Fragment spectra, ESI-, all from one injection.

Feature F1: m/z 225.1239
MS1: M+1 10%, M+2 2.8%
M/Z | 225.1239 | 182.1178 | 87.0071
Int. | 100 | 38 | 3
Ion C11H17N2O3-, likely [M-H]- of C11H18N2O3; structure open. Likely class: Diazines. It comes off at 124 s. Collision energy 32.5.
Fragment ions: m/z 182.1178 C10H16NO2- (HNCO lost); m/z 225.1239 precursor
Chance of each structure for C11H18N2O3 [M-H]-: pentobarbital, CCCC(C)C1(CC)C(=O)NC(=O)NC1=O: 0.26; Amobarbital, CCC1(CCC(C)C)C(=O)N=C(O)NC1=O: 0.20; 5-ethyl-5-pentan-3-yl-1,3-diazinane-2,4,6-trione, CCC(CC)C1(CC)C(=O)NC(=O)NC1=O: 0.06; 5-ethyl-5-pentyl-1,3-diazinane-2,4,6-trione, CCCCCC1(CC)C(=O)NC(=O)NC1=O: 0.05; 5-butyl-5-propyl-1,3-diazinane-2,4,6-trione, CCCCC1(CCC)C(=O)NC(=O)NC1=O: 0.03; other: 0.40

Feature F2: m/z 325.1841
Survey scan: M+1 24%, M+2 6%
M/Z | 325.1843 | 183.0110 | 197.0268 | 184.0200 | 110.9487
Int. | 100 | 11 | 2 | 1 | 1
Ion C18H29O3S-, likely [M-H]- of C18H30O3S; structure open. Likely class: Benzene and substituted derivatives. It comes off at 148 s. Collision energy 32.5.
Fragment ions: m/z 183.0110 C8H7O3S-; m/z 184.0200 C8H8O3S-•; m/z 197.0268 C9H9O3S-; m/z 325.1843 precursor
Chance of each structure for C18H30O3S [M-H]-: 4-dodecan-3-ylbenzenesulfonic acid, CCCCCCCCCC(CC)c1ccc(S(=O)(=O)O)cc1: 0.09; 4-dodecan-6-ylbenzenesulfonic acid, CCCCCCC(CCCCC)c1ccc(S(=O)(=O)O)cc1: 0.09; 4-dodecan-2-ylbenzenesulfonic acid, CCCCCCCCCCC(C)c1ccc(S(=O)(=O)O)cc1: 0.06; Dodecylbenzenesulfonic acid, CCCCCCCCCCCCc1ccc(S(=O)(=O)O)cc1: 0.05; other: 0.71

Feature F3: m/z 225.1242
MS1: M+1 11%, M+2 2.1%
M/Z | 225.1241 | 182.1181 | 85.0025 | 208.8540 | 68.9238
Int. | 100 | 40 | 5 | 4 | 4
Ion C11H17N2O3-, likely [M-H]- of C11H18N2O3; structure open. It comes off at 72 s. Collision energy 32.5.
Fragment ions: m/z 182.1181 C10H16NO2- (HNCO lost); m/z 225.1241 precursor
Chance of each structure for C11H18N2O3 [M-H]-: pentobarbital, CCCC(C)C1(CC)C(=O)NC(=O)NC1=O: 0.48; 5-ethyl-5-pentyl-1,3-diazinane-2,4,6-trione, CCCCCC1(CC)C(=O)NC(=O)NC1=O: 0.04; 5-ethyl-5-pentan-3-yl-1,3-diazinane-2,4,6-trione, CCC(CC)C1(CC)C(=O)NC(=O)NC1=O: 0.03; other: 0.45

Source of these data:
Species: Homo sapiens
Instrument: Thermo Q Exactive Orbitrap
Run details: extract: methanol; clinical group: healthy control; material: whole blood; method: reversed-phase C18, negative mode; sample source: Whole blood; disease state: Healthy control
Title: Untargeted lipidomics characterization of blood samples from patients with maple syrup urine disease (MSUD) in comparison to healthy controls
